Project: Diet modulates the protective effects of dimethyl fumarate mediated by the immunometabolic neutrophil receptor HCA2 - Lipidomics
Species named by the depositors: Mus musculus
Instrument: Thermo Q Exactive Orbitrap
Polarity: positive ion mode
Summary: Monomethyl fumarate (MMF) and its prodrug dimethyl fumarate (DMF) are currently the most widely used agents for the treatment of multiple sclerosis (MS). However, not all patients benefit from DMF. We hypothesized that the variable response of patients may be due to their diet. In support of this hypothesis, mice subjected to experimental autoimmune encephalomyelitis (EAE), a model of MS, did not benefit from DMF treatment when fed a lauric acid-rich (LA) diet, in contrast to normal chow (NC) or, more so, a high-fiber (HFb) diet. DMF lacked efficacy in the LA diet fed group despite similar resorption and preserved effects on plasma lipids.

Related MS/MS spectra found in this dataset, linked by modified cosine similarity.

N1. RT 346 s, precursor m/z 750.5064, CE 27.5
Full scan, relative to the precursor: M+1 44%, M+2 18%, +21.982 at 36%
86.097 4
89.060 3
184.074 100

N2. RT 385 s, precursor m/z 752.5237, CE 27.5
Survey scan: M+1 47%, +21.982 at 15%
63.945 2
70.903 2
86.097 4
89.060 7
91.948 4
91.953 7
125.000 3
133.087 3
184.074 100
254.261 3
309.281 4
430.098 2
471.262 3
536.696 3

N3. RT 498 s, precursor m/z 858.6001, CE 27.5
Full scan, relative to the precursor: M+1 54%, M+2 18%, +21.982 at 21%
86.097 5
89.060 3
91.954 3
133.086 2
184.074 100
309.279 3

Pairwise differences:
N3 vs N1: delta m/z 108.094, +C8H12
N3 vs N2: delta m/z 106.076, +C8H10

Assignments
N3: phosphatidylcholine; PC 42:8; C50H84NO8P; [M+H]+.
N1: [M+H]+ of PC 34:6, C42H72NO8P (rule-based lipid annotation).
N2: Level 3: PC 34:5 | C42H74NO8P | [M+H]+.
